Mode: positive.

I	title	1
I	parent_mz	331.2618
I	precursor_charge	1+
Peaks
* 67.054 | 0.51 C5H7+
* 81.069 | 0.78 C6H9+
* 91.054 | 0.44 C7H7+
* 93.069 | 0.47 C7H9+
* 95.085 | 0.60 C7H11+
* 105.069 | 0.45 C8H9+
* 107.085 | 0.41 C8H11+
* 109.100 | 0.38 C8H13+
* 119.085 | 0.68 C9H11+
* 121.100 | 0.49 C9H13+
* 133.100 | 0.72 C10H13+
* 147.116 | 0.49 C11H15+
* 161.132 | 0.52 C12H17+
* 331.263 | 1.00 precursor
//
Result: [M+H]+ of FA 20:5 ethyl ester, C22H34O2; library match, given at the level the spectrum supports. Belongs to fatty acid ester. Elutes at 862 s.

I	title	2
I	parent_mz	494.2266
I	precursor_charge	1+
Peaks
* 152.069 | 0.22 C8H10NO2+
* 194.080 | 0.34 C10H12NO3+
* 209.103 | 0.20 C11H15NO3+•
* 210.111 | 0.33 C11H16NO3+
* 241.133 | 0.23
* 285.122 | 0.16 C16H17N2O3+
* 286.130 | 0.12
* 299.139 | 0.12 C20H17N3+•
* 301.153 | 1.00 C17H21N2O3+
* 313.153 | 0.21 C18H21N2O3+
* 344.174 | 0.38
* 403.188 | 0.10 C26H27O4+ (loss of CH5N3O2)
* 462.200 | 0.83 C26H28N3O5+ (loss of CH4O)
* 494.226 | 0.87 precursor
//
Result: The ion is C27H32N3O6+. Class: Tetrapyrroles and derivatives. Elutes at 918 s.

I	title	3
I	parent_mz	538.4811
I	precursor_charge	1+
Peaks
* 57.069 | 0.04
* 60.080 | 0.14 C3H10N+
* 69.069 | 0.02
* 71.085 | 0.03
* 85.027 | 1.00 C4H5O2+
* 104.106 | 0.04 C5H14NO+
* 144.101 | 0.03
* 184.072 | 0.20 C9H12O4+•
* 538.481 | 0.42 precursor
//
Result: The ion is C33H64NO4+. Class: Fatty Acyls. Elutes at 757 s.

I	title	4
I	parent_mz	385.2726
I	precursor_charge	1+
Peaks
* 57.069 | 0.06
* 69.069 | 0.06 C5H9+
* 81.069 | 0.11 C6H9+
* 83.048 | 0.08 C5H7O+
* 83.085 | 0.06
* 95.085 | 0.14 C7H11+
* 97.064 | 0.95 C6H9O+
* 109.064 | 1.00 C7H9O+
* 109.100 | 0.08 C8H13+
* 121.100 | 0.05 C9H13+
* 123.079 | 0.12 C8H11O+
* 135.116 | 0.05 C10H15+
* 159.116 | 0.05 C12H15+
* 367.335 | 0.11
//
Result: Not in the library, but it fragments like testosterone acetate (CC(=O)OC1CCC2C3CCC4=CC(=O)CCC4(C)C3CCC12C) offset by +54.0470 = +C4H6. So [M+H]+ of C25H36O3. Treat the relationship as a lead only. Elutes at 819 s.

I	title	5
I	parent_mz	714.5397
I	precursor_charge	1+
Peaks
* 54.004 | 0.05
* 67.054 | 0.10 C5H7+
* 69.069 | 0.10 C5H9+
* 81.069 | 0.21 C6H9+
* 93.069 | 0.06 C7H9+
* 95.085 | 0.17 C7H11+
* 109.100 | 0.10 C8H13+
* 280.298 | 0.08 C19H38N+
* 337.273 | 1.00
* 378.274 | 0.16 C19H41NO4P+
//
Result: The ion is C40H77NO7P+. Class: Glycerophospholipids. Elutes at 925 s.

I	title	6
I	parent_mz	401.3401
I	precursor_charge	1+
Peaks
* 57.069 | 0.07 C4H9+
* 69.069 | 0.09 C5H9+
* 81.069 | 0.23 C6H9+
* 83.085 | 0.07 C6H11+
* 95.085 | 0.26 C7H11+
* 107.084 | 0.08 C8H11+
* 109.100 | 0.11 C8H13+
* 147.116 | 0.08 C11H15+
* 157.100 | 0.06 C12H13+
* 159.116 | 0.10 C12H15+
* 175.110 | 0.13 C12H15O+
* 365.319 | 0.10
* 383.329 | 0.17 C27H43O+ (loss of H2O)
* 401.340 | 1.00 precursor
//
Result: The ion is best explained as C27H45O2+. Elutes at 901 s.

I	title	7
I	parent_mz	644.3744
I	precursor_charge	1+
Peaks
* 57.069 | 0.12 C4H9+
* 71.085 | 0.12 C5H11+
* 86.059 | 0.24 C4H8NO+
* 95.085 | 0.08 C7H11+
* 97.028 | 0.08 C5H5O2+
* 104.106 | 0.08 C5H14NO+
* 140.069 | 0.13 C7H10NO2+
* 152.069 | 0.10 C8H10NO2+
* 170.080 | 0.09 C8H12NO3+
* 184.072 | 0.21 C5H15NO4P+
* 188.090 | 0.10 C8H14NO4+
* 264.267 | 0.25 C18H34N+
* 341.303 | 1.00 C21H41O3+
* 468.351 | 0.14 C23H50NO8+
//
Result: The ion is C29H59NO12P+. Class: Glycerophospholipids. Elutes at 813 s.
Ranked candidates for C29H58NO12P [M+H]+: CCCCCCCCCCCCCCCCCC(=O)OC(CO)COP(=O)(O)OCCNCC1(O)OCC(O)C(O)C1O (0.10); CCCCCCCCCCCCCCCCCC(=O)OCC(O)COP(=O)(O)OCCNCC1(O)OCC(O)C(O)C1O (0.09); CCCCCCCCCCCCCCCCCC(=O)OCC(O)COP(=O)(O)OCCNC1OC(CO)C(O)C(O)C1O (in silico) (0.04); CCCCCCCCCCCCCCCCCC(=O)OC(CO)COP(=O)(O)OCCNC1OC(CO)C(O)C(O)C1O (in silico) (0.03); not listed (0.74)

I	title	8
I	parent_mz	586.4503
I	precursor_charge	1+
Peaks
* 57.069 | 0.34 C4H9+
* 71.085 | 0.31 C5H11+
* 73.064 | 0.11 C4H9O+
* 85.100 | 0.19 C6H13+
* 86.096 | 0.07
* 87.044 | 0.05 C4H7O2+
* 89.059 | 1.00 C4H9O2+
* 95.084 | 0.05 C7H11+
* 99.117 | 0.06 C7H15+
* 104.106 | 0.24
* 117.090 | 0.08 C6H13O2+
* 133.085 | 0.50 C6H13O3+
* 177.111 | 0.18 C8H17O4+
* 184.073 | 0.07
//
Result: The ion is C29H64NO10+. Class: Organooxygen compounds. Elutes at 791 s.

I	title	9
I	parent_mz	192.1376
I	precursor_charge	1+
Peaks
* 51.940 | 0.03
* 55.054 | 0.03
* 69.950 | 0.04
* 72.044 | 0.08 C3H6NO+
* 91.053 | 0.11 C7H7+
* 92.057 | 0.03
* 100.075 | 0.05 C5H10NO+ (loss of C7H8)
* 109.064 | 0.10 C7H9O+ (loss of C5H9N)
* 118.064 | 0.02
* 118.073 | 0.05
* 119.048 | 1.00 C8H7O+ (loss of C4H11N)
* 132.088 | 0.04
* 146.095 | 0.05 C10H12N+ (loss of C2H6O)
* 192.137 | 0.25 precursor
//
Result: The ion is C12H18NO+. Class: Benzene and substituted derivatives. Elutes at 752 s.

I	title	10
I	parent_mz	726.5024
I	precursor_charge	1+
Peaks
* 57.069 | 0.08 C4H9+
* 69.069 | 0.05 C5H9+
* 71.072 | 0.05
* 71.085 | 0.07 C5H11+
* 81.069 | 0.07 C6H9+
* 86.096 | 0.40 C5H12N+
* 95.085 | 0.08 C7H11+
* 109.100 | 0.05 C8H13+
* 146.981 | 1.00 C2H5NaO4P+
* 184.072 | 0.04
* 521.455 | 0.13 C36H59NO+•
* 543.437 | 0.22 C35H59O4+
* 667.430 | 0.08
* 726.505 | 0.05 precursor
//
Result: [M+Na]+ of PC 30:1, C38H74NO8P. Elutes at 958 s.

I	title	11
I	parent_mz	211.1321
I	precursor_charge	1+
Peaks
* 55.054 | 0.11 C4H7+
* 57.069 | 0.08 C4H9+
* 67.054 | 0.12 C5H7+
* 69.069 | 0.10 C5H9+
* 70.065 | 0.14
* 81.069 | 0.13 C6H9+
* 95.085 | 0.17 C7H11+
* 109.064 | 0.10 C7H9O+
* 109.100 | 0.12 C8H13+
* 119.085 | 0.07 C9H11+ (loss of C3H8O3)
* 123.116 | 0.08 C9H15+ (loss of C3H4O3)
* 151.111 | 1.00 C10H15O+ (loss of C2H4O2)
* 165.127 | 0.08 C11H17O+ (loss of CH2O2)
* 169.101 | 0.09
//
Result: Level 4: C12H19O3+. Elutes at 764 s.

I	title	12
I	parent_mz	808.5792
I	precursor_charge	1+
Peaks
* 57.070 | 0.07
* 67.054 | 0.09
* 71.072 | 0.07
* 71.085 | 0.05 C5H11+
* 81.069 | 0.11 C6H9+
* 86.096 | 0.55 C5H12N+
* 95.085 | 0.11 C7H11+
* 109.100 | 0.05 C8H13+
* 124.999 | 0.08
* 146.981 | 1.00 C2H5NaO4P+
* 184.072 | 0.86
* 603.532 | 0.11
* 625.514 | 0.30
* 749.505 | 0.07 C41H75NaO8P+ (loss of C3H9N)
//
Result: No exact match. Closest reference: PC 34:1 ([M+Na]+ 782.5670), shifted by +26.0157 (+C2H2). So [M+Na]+ of C44H84NO8P. The formula is firmer than the structure. Elutes at 935 s.

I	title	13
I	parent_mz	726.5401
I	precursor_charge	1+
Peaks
* 55.054 | 0.06 C4H7+
* 57.033 | 0.05 C3H5O+
* 67.054 | 0.14 C5H7+
* 69.069 | 0.11 C5H9+
* 81.069 | 0.18 C6H9+
* 83.085 | 0.08 C6H11+
* 93.069 | 0.06 C7H9+
* 95.085 | 0.17 C7H11+
* 97.100 | 0.05 C7H13+
* 107.085 | 0.05 C8H11+
* 109.100 | 0.08 C8H13+
* 292.298 | 0.11 C20H38N+
* 337.272 | 1.00 C21H37O3+
* 390.275 | 0.20
//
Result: Likely formula C41H76NO7P ([M+H]+, ion C41H77NO7P+). Class: Glycerophospholipids. Elutes at 879 s.

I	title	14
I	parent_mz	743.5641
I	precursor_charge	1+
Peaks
* 57.070 | 0.05 C4H9+
* 60.044 | 0.03
* 71.072 | 0.05
* 86.096 | 0.38 C5H12N+
* 104.107 | 0.03
* 125.000 | 0.06
* 146.981 | 0.33 C2H5NaO4P+
* 184.073 | 1.00
* 185.075 | 0.11
* 334.225 | 0.03
* 375.213 | 0.09
* 560.502 | 0.40
* 684.493 | 0.12
* 743.560 | 0.08 precursor
//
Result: The ion is C39H81N2NaO7P+. Elutes at 962 s.

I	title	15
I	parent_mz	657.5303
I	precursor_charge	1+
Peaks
* 60.080 | 0.03
* 86.096 | 0.13 C5H12N+
* 87.099 | 0.02
* 104.106 | 0.03
* 124.999 | 0.06 C2H6O4P+
* 184.072 | 1.00 C5H15NO4P+
* 185.076 | 0.18
* 236.237 | 0.04
* 237.240 | 0.04
* 475.470 | 0.02
//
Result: Likely formula C37H75N2O6P ([M+H-H2O]+, ion C37H74N2O5P+). Class: Sphingolipids. Elutes at 943 s.

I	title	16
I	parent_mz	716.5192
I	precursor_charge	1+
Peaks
* 55.054 | 0.09 C4H7+
* 57.069 | 0.34 C4H9+
* 67.054 | 0.32 C5H7+
* 69.069 | 0.13 C5H9+
* 71.085 | 0.24 C5H11+
* 81.069 | 0.46 C6H9+
* 83.085 | 0.17 C6H11+
* 85.100 | 0.19 C6H13+
* 95.085 | 0.50 C7H11+
* 109.100 | 0.17 C8H13+
* 123.116 | 0.21 C9H15+
* 239.236 | 0.08 C16H31O+
* 306.277 | 0.12 C20H36NO+
* 575.501 | 1.00
//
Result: The ion is C39H75NO8P+. Class: Glycerophospholipids. Elutes at 772 s.

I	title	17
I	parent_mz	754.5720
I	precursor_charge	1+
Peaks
* 60.080 | 0.04
* 86.096 | 0.16 C5H12N+
* 104.106 | 0.04 C5H14NO+
* 124.999 | 0.08 C2H6O4P+
* 184.073 | 1.00 C5H15NO4P+
* 363.290 | 0.03
//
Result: Tentative composition C43H81NO7P+. Elutes at 778 s.

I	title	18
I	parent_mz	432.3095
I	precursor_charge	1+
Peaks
* 76.039 | 1.00 C2H6NO2+
* 98.983 | 0.41
* 123.116 | 0.17 C9H15+
* 153.812 | 0.16
* 182.891 | 0.15
* 203.181 | 0.18
* 229.155 | 0.21
* 256.211 | 0.21
* 321.256 | 0.30 C24H33+
* 339.266 | 0.47 C24H35O+ (loss of C2H7NO3)
* 414.300 | 0.32
* 425.730 | 0.19
//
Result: The ion is C26H42NO4+. Elutes at 754 s.

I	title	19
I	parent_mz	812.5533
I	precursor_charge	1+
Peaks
* 67.054 | 0.06 C5H7+
* 71.072 | 0.06
* 79.054 | 0.05 C6H7+
* 81.069 | 0.08 C6H9+
* 86.096 | 0.44 C5H12N+
* 93.069 | 0.05 C7H9+
* 95.085 | 0.06 C7H11+
* 124.999 | 0.10
* 146.981 | 0.45 C2H5NaO4P+
* 184.073 | 1.00
* 185.076 | 0.13
* 279.268 | 0.07
* 629.491 | 0.08
* 753.483 | 0.07
//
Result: The ion is C46H80NNaO7P+. Class: Glycerophospholipids. Elutes at 807 s.

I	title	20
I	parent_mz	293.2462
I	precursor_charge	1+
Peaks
* 55.054 | 0.16 C4H7+
* 67.054 | 0.91 C5H7+
* 69.069 | 0.16 C5H9+
* 79.054 | 0.12 C6H7+
* 81.069 | 1.00 C6H9+
* 93.069 | 0.19 C7H9+
* 95.085 | 0.94 C7H11+
* 107.085 | 0.14 C8H11+
* 109.100 | 0.45 C8H13+
* 121.100 | 0.15 C9H13+
* 123.023 | 0.24
* 123.116 | 0.23 C9H15+
* 135.116 | 0.13 C10H15+
* 293.246 | 0.13 precursor
//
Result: The ion is C19H33O2+. Class: Fatty Acyls. Elutes at 854 s.

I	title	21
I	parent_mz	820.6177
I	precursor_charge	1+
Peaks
* 57.070 | 0.02
* 60.080 | 0.05 C3H10N+
* 86.096 | 0.18 C5H12N+
* 87.099 | 0.02
* 104.106 | 0.05 C5H14NO+
* 124.999 | 0.07 C2H6O4P+
* 146.981 | 0.02
* 165.958 | 0.02
* 184.073 | 1.00 C5H15NO4P+
* 185.076 | 0.18
* 186.077 | 0.06
* 339.815 | 0.02
* 463.879 | 0.02
//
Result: Likely formula C48H86NO7P ([M+H]+, ion C48H87NO7P+). Class: Glycerophospholipids. Elutes at 952 s.

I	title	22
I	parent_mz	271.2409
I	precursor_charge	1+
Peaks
* 81.069 | 0.30 C6H9+
* 95.085 | 0.41 C7H11+
* 107.084 | 0.27 C8H11+
* 109.100 | 0.41 C8H13+
* 119.084 | 0.27 C9H11+
* 121.100 | 0.26 C9H13+
* 149.131 | 0.24 C11H17+
* 159.115 | 0.24 C12H15+
* 161.131 | 0.31 C12H17+
* 215.178 | 0.29 C16H23+ (loss of C4H8)
* 229.000 | 0.25
* 243.015 | 0.30
* 257.031 | 0.30
* 271.240 | 1.00 precursor
//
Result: The ion is C20H31+. Elutes at 760 s.

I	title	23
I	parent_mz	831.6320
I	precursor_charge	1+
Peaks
* 60.080 | 0.05 C3H10N+
* 71.072 | 0.14
* 86.096 | 0.91 C5H12N+
* 95.085 | 0.06 C7H11+
* 104.106 | 0.09 C5H14NO+
* 124.999 | 0.12
* 146.981 | 0.39 C2H5NaO4P+
* 184.072 | 1.00
* 185.076 | 0.21
* 648.567 | 0.71 C44H74NO2+
* 772.558 | 0.14 C44H80NNaO6P+ (loss of C3H9N)
//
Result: The ion is C47H89N2NaO6P+. Class: Sphingolipids. Elutes at 928 s.

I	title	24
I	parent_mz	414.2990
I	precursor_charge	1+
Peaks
* 76.039 | 1.00 C2H6NO2+
* 91.057 | 0.83
* 107.085 | 0.34 C8H11+
* 133.100 | 0.35 C10H13+
* 147.116 | 0.38 C11H15+
* 158.080 | 0.52 C7H12NO3+
* 161.132 | 0.39 C12H17+
* 175.147 | 0.42 C13H19+
* 201.163 | 0.55 C15H21+
* 215.178 | 0.50 C16H23+
* 321.257 | 0.47
* 339.267 | 0.84 C24H35O+ (loss of C2H5NO2)
* 344.975 | 0.82
* 414.299 | 0.86 precursor
//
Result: The ion is C26H40NO3+. Class: Steroids and steroid derivatives. Elutes at 754 s.

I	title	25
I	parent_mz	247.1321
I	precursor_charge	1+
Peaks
* 91.054 | 0.04 C7H7+
* 105.069 | 0.03
* 107.049 | 0.11 C7H7O+
* 117.069 | 0.18 C9H9+
* 119.085 | 0.05 C9H11+
* 145.101 | 0.61 C11H13+
* 155.085 | 0.22 C12H11+ (loss of C3H8O3)
* 163.075 | 0.56 C10H11O2+ (loss of C5H8O)
* 173.095 | 1.00 C12H13O+ (loss of C3H6O2)
* 173.132 | 0.04 C13H17+ (loss of C2H2O3)
* 191.106 | 0.33 C12H15O2+ (loss of C3H4O)
* 219.101 | 0.53 C13H15O3+ (loss of C2H4)
* 219.138 | 0.03
* 247.132 | 0.12 precursor
//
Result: The ion is C15H19O3+. Elutes at 754 s.

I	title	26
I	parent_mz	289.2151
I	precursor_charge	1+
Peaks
* 69.069 | 0.10 C5H9+
* 81.069 | 0.11 C6H9+
* 95.085 | 0.13 C7H11+
* 97.064 | 1.00 C6H9O+
* 105.069 | 0.08 C8H9+
* 107.085 | 0.09 C8H11+
* 109.064 | 0.77 C7H9O+
* 119.085 | 0.09 C9H11+
* 121.101 | 0.08 C9H13+
* 133.100 | 0.08 C10H13+
* 159.116 | 0.08 C12H15+
* 253.194 | 0.09 C19H25+ (loss of 2 H2O)
* 271.203 | 0.12 C19H27O+ (loss of H2O)
* 289.215 | 0.52 precursor
//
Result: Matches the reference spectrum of Testosterone. Formula C19H28O2, ion [M+H]+, structure CC12CCC(=O)C=C1CCC1C2CCC2(C)C(O)CCC12. (Lipids and lipid-like molecules / Steroids and steroid derivatives). Elutes at 762 s.

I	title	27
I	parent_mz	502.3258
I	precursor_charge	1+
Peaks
* 60.080 | 0.02
* 71.072 | 0.03
* 86.096 | 0.42 C5H12N+
* 104.106 | 1.00 C5H14NO+
* 124.999 | 0.04
* 146.981 | 0.06 C2H5NaO4P+
* 163.014 | 0.06
* 443.251 | 0.81 C21H41NaO6P+ (loss of C3H9N)
* 502.326 | 0.27 precursor
//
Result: The ion is C24H50NNaO6P+. Class: Glycerophospholipids. Elutes at 802 s.

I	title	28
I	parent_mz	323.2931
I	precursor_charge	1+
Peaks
* 55.054 | 0.56 C4H7+
* 56.964 | 0.21
* 57.069 | 0.23 C4H9+
* 67.054 | 0.26 C5H7+
* 69.069 | 0.75 C5H9+
* 81.069 | 0.29 C6H9+
* 83.085 | 0.58 C6H11+
* 93.069 | 0.15 C7H9+
* 95.085 | 0.40 C7H11+
* 97.100 | 0.33 C7H13+
* 109.100 | 0.17 C8H13+
* 121.100 | 0.14 C9H13+
* 135.116 | 0.14 C10H15+
* 323.293 | 1.00 precursor
//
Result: The ion is C21H39O2+. Elutes at 862 s.

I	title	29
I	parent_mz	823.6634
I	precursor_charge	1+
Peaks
* 56.049 | 0.07 C3H6N+
* 60.080 | 0.05 C3H10N+
* 71.072 | 0.11
* 86.096 | 1.00 C5H12N+
* 104.106 | 0.29 C5H14NO+
* 124.999 | 0.08
* 146.981 | 0.61 C2H5NaO4P+
* 184.072 | 0.66
* 185.077 | 0.09
* 198.088 | 0.28
* 199.091 | 0.06
* 378.374 | 0.07
* 640.599 | 0.93 C43H78NO2+
* 764.589 | 0.30 C43H84NNaO6P+ (loss of C3H9N)
//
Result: [M+Na]+ of SM 41:1;O2, C46H93N2O6P. Elutes at 778 s.

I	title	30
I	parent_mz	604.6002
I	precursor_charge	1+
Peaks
* 55.054 | 0.03
* 57.069 | 0.07 C4H9+
* 67.054 | 0.07 C5H7+
* 69.069 | 0.04 C5H9+
* 71.085 | 0.04 C5H11+
* 81.069 | 0.09 C6H9+
* 82.064 | 0.04
* 83.085 | 0.04 C6H11+
* 93.069 | 0.03
* 95.085 | 0.08 C7H11+
* 109.100 | 0.04 C8H13+
* 224.236 | 0.10 C15H30N+
* 236.236 | 1.00 C16H30N+
* 254.247 | 0.15 C16H32NO+
//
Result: The ion is C40H78NO2+. Class: Sphingolipids. Elutes at 884 s.

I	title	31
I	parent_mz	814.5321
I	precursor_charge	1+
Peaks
* 57.069 | 0.11 C4H9+
* 67.054 | 0.11 C5H7+
* 71.085 | 0.08 C5H11+
* 79.054 | 0.08 C6H7+
* 81.069 | 0.09 C6H9+
* 86.096 | 0.30 C5H12N+
* 91.053 | 0.09 C7H7+
* 95.085 | 0.09 C7H11+
* 120.965 | 0.57
* 146.981 | 0.24 C2H5NaO4P+
* 164.007 | 0.51 C2H8NNaO4P+
* 184.073 | 1.00
* 185.076 | 0.10
* 673.517 | 0.29
//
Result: The ion is C45H78NNaO8P+. Class: Glycerophospholipids. Elutes at 894 s.

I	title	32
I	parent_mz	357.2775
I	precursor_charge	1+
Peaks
* 67.054 | 0.74 C5H7+
* 81.069 | 0.96 C6H9+
* 93.069 | 1.00 C7H9+
* 95.085 | 0.85 C7H11+
* 107.084 | 0.63 C8H11+
* 119.084 | 0.66 C9H11+
* 121.100 | 0.57 C9H13+
* 131.084 | 0.84 C10H11+
* 133.100 | 0.64 C10H13+
* 145.100 | 0.72 C11H13+
* 146.103 | 0.66
* 159.116 | 0.56 C12H15+
* 270.228 | 0.66
* 312.238 | 0.94
//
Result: The ion is C24H37O2+. Elutes at 880 s.

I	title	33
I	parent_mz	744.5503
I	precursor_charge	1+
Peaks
* 57.069 | 0.28 C4H9+
* 67.054 | 0.28 C5H7+
* 69.069 | 0.17 C5H9+
* 71.085 | 0.21 C5H11+
* 79.054 | 0.10 C6H7+
* 81.069 | 0.40 C6H9+
* 85.100 | 0.17 C6H13+
* 95.085 | 0.43 C7H11+
* 96.088 | 0.12
* 97.100 | 0.18 C7H13+
* 109.100 | 0.20 C8H13+
* 184.072 | 0.51 C5H15NO4P+
* 604.533 | 0.16
* 605.539 | 1.00
//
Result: The ion is C41H79NO8P+. Class: Glycerophospholipids. Elutes at 926 s.

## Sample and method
Organism: Homo sapiens
Instrument: Orbitrap Fusion Lumos
Preparation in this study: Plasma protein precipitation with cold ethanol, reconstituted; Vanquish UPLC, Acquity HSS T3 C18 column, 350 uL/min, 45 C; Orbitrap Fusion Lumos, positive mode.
Material: plasma (NIST RM 8231 suite)
Method: C18 HSS T3, positive mode
Group: suite 2 material B
Extract: cold ethanol protein precipitation
Project: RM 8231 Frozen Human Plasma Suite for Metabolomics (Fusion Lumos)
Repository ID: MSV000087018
